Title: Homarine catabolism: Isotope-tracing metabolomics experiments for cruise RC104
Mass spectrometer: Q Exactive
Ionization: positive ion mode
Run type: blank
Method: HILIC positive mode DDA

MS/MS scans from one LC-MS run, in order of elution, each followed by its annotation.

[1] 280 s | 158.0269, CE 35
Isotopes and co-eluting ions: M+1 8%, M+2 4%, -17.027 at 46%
53.0394(0.107) "C4H5+"
72.0815(0.032)
77.0392(0.034) "C6H5+ phenyl"
95.0496(1.000) "C6H7O+ (loss of HNOS)"
105.0451(0.322)
141.0005(0.631) "C6H5O2S+ (loss of NH3)"
Assignment: [M+H]+ of Benzenesulfonamide (C6H7NO2S); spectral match. N=S(=O)(O)c1ccccc1

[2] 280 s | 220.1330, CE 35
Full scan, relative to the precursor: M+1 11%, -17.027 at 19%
105.0703(0.027)
133.1014(0.034)
146.0726(0.022)
161.0960(1.000) "C11H13O+ (loss of C2H5NO)"
164.1069(0.062) "C10H14NO+ (loss of C3H4O)"
175.1120(0.031)
203.1066(0.100) "C13H15O2+ (loss of NH3)"
216.0174(0.074)
220.1328(0.037) "precursor"
Assignment: Composition C13H18NO2+; not identified further.

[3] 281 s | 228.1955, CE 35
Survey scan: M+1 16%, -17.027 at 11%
55.0550(0.148) "C4H7+"
67.0550(0.341) "C5H7+"
69.0706(0.170) "C5H9+"
70.0561(0.051)
71.0498(0.119) "C4H7O+"
81.0705(0.318) "C6H9+"
81.0727(0.059)
83.0862(0.412) "C6H11+"
85.0654(0.078) "C5H9O+"
95.0496(0.175) "C6H7O+"
95.0860(1.000) "C7H11+"
97.1016(0.259) "C7H13+"
98.8921(0.051)
107.0856(0.084) "C8H11+"
109.1015(0.685) "C8H13+"
119.0859(0.177) "C9H11+"
128.9536(0.089)
133.1012(0.152) "C10H13+ (loss of C3H13NO2)"
134.0750(0.056)
141.0003(0.701)
147.1168(0.085) "C11H15+ (loss of C2H11NO2)"
158.0267(0.069)
170.0267(0.461)
173.1987(0.082)
175.1483(0.496) "C13H19+ (loss of 2 H2O + NH3)"
193.1587(0.308) "C13H21O+ (loss of H2O + NH3)"
210.1129(0.104)
211.1690(0.104) "C13H23O2+ (loss of NH3)"
228.1955(0.261) "precursor"
Assignment: Composition C13H26NO2+; not identified further.

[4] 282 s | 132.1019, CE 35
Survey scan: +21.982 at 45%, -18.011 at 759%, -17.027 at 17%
53.0323(0.128)
58.0328(0.121)
72.0814(0.157) "C4H10N+ (loss of C2H4O2)"
78.9891(0.146)
96.0351(0.133)
100.0761(0.233) "C5H10NO+ (loss of CH4O)"
114.0914(0.143) "C6H12NO+ (loss of H2O)"
115.0992(0.221)
132.1021(1.000) "precursor"
Assignment: Composition C6H14NO2+; not identified further.

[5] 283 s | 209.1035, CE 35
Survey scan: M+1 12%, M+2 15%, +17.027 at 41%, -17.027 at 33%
59.0499(0.046) "C3H7O+"
77.0603(0.038)
87.0446(0.135) "C4H7O2+"
89.0602(0.082)
103.0393(0.247)
103.0757(0.024)
106.0655(0.037)
145.0092(0.032)
147.0553(0.036)
149.0709(0.271) "C8H9N2O+ (loss of CH4N2O)"
163.0200(0.033)
163.0965(0.109)
175.0502(0.091)
192.0767(1.000) "C9H10N3O2+ (loss of NH3)"
209.1031(0.099) "precursor"
Assignment: Composition C9H13N4O2+; not identified further.

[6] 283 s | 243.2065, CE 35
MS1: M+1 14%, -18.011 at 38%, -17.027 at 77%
69.0705(0.122) "C5H9+"
81.0704(0.208) "C6H9+"
83.0861(0.292) "C6H11+"
98.0655(0.102)
103.8708(0.094)
114.0916(0.120) "C6H12NO+"
126.1676(0.101)
144.9270(0.131)
162.9297(0.096)
180.1745(0.293) "C12H22N+ (loss of CH5NO2)"
198.1845(0.134)
218.9623(0.397)
226.1800(1.000) "C13H24NO2+ (loss of NH3)"
243.2070(0.208) "precursor"
Assignment: Composition C13H27N2O2+; not identified further.
Candidates for C13H26N2O2 [M+H]+, with the chance of each: N'-octylpentanediamide, CCCCCCCCNC(=O)CCCC(N)=O (11%); not listed (89%)

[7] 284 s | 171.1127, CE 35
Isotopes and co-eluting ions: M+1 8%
72.0451(0.038) "C3H6NO+ (loss of C5H9NO)"
83.0861(0.013)
89.0714(0.053) "C3H9N2O+ (loss of C5H6O)"
125.1074(0.583) "C7H13N2+ (loss of CH2O2)"
154.0860(0.015)
171.1127(1.000) "precursor"
Assignment: Likely formula C8H14N2O2 ([M+H]+, ion C8H15N2O2+). Class: Carboxylic acids and derivatives.

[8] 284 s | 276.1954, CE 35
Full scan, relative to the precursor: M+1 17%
57.0706(0.154) "C4H9+"
161.0961(0.149) "C11H13O+"
163.1116(0.043) "C11H15O+"
177.1274(0.103) "C12H17O+ (loss of C5H9NO)"
178.1225(0.029)
203.1065(0.044) "C13H15O2+ (loss of C4H11N)"
217.1586(0.079) "C15H21O+ (loss of C2H5NO)"
220.1331(0.055) "C13H18NO2+ (loss of C4H8)"
233.1899(0.149) "C16H25O+ (loss of HNCO)"
234.1850(1.000) "C15H24NO+ (loss of C2H2O)"
259.1691(0.050) "C17H23O2+ (loss of NH3)"
276.1956(0.367) "precursor"
Assignment: Composition C17H26NO2+; not identified further.
Candidates for C17H25NO2 [M+H]+, with the chance of each: CC(C)(C)c1cc(C2CC(=O)N2)cc(C(C)(C)C)c1O (in silico) (10%); 3-(3,5-ditert-butyl-2-hydroxyphenyl)prop-2-enamide, CC(C)(C)c1cc(C=CC(N)=O)c(O)c(C(C)(C)C)c1 (3%); not listed (87%)

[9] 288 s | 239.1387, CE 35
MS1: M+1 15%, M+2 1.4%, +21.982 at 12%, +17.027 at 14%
56.0503(0.149) "C3H6N+"
89.0602(0.020)
110.0605(0.040) "C6H8NO+"
136.1121(0.020)
148.1122(0.083) "C10H14N+ (loss of C2H5NO3)"
149.0958(0.032)
164.1070(0.062) "C10H14NO+ (loss of C2H5NO2)"
165.1386(0.137) "C10H17N2+ (loss of C2H2O3)"
166.1226(0.067) "C10H16NO+ (loss of C2H3NO2)"
176.1071(0.117) "C11H14NO+ (loss of CH5NO2)"
193.1335(0.840) "C11H17N2O+ (loss of CH2O2)"
194.1176(0.052) "C11H16NO2+ (loss of CH3NO)"
212.1280(0.144) "C11H18NO3+ (loss of HCN)"
221.1283(0.265) "C12H17N2O2+ (loss of H2O)"
239.1388(1.000) "precursor"
Assignment: Composition C12H19N2O3+; not identified further. Class: Carboxylic acids and derivatives.

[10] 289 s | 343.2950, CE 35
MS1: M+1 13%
57.0706(0.037) "C4H9+"
71.0862(0.021) "C5H11+"
85.1016(0.029) "C6H13+"
105.0340(0.029)
109.1015(0.025) "C8H13+"
154.1225(0.027)
183.1745(0.023)
215.7958(0.132)
240.2321(1.000) "C15H30NO+"
343.2964(0.021) "precursor"
Assignment: C19H39N2O3, seen as [M]+. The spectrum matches Lauramidopropyl betaine, CCCCCCCCCCCC(=O)NCCC[N+](C)(C)CC(=O)O (MSI level 2). Chain, branch and double-bond positions are not determined. Class: Organic acids and derivatives / Carboxylic acids and derivatives.

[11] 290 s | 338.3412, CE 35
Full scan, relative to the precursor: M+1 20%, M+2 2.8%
55.0550(0.084) "C4H7+"
57.0707(0.181) "C4H9+"
67.0549(0.070) "C5H7+"
69.0706(0.294) "C5H9+"
71.0862(0.173) "C5H11+"
79.0547(0.039) "C6H7+"
81.0705(0.166) "C6H9+"
83.0861(0.289) "C6H11+"
85.1017(0.088) "C6H13+"
86.0606(0.057) "C4H8NO+"
93.0705(0.064) "C7H9+"
95.0860(0.175) "C7H11+"
97.0654(0.071) "C6H9O+"
97.1017(0.252) "C7H13+"
100.0761(0.088) "C5H10NO+"
107.0859(0.059) "C8H11+"
109.1015(0.092) "C8H13+"
111.0808(0.078) "C7H11O+"
111.1171(0.138) "C8H15+"
114.0916(0.091) "C6H12NO+"
121.1013(0.103) "C9H13+"
123.1171(0.056) "C9H15+"
125.0962(0.054) "C8H13O+"
125.1326(0.037) "C9H17+"
128.1070(0.065) "C7H14NO+"
128.9536(0.031)
135.1169(0.116) "C10H15+"
139.1118(0.044) "C9H15O+"
142.1226(0.038) "C8H16NO+"
149.1326(0.074) "C11H17+"
153.1273(0.034)
163.1480(0.067) "C12H19+"
215.9888(0.054)
303.3045(0.134) "C22H39+ (loss of H2O + NH3)"
321.3149(0.260) "C22H41O+ (loss of NH3)"
338.3414(1.000) "precursor"
Assignment: [M+H]+ of FA 22:1 amide, C22H43NO; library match, given at the level the spectrum supports. Class: fatty acid amide.

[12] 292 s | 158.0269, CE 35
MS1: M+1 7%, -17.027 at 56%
53.0394(0.094) "C4H5+"
72.0815(0.030)
77.0392(0.044) "C6H5+ phenyl"
81.0341(0.020) "C5H5O+ (loss of CH3NOS)"
95.0496(1.000) "C6H7O+ (loss of HNOS)"
105.0451(0.342)
141.0005(0.581) "C6H5O2S+ (loss of NH3)"
Assignment: Level 2: Benzenesulfonamide | C6H7NO2S | [M+H]+ | S(=N)(=O)(O)c1ccccc1
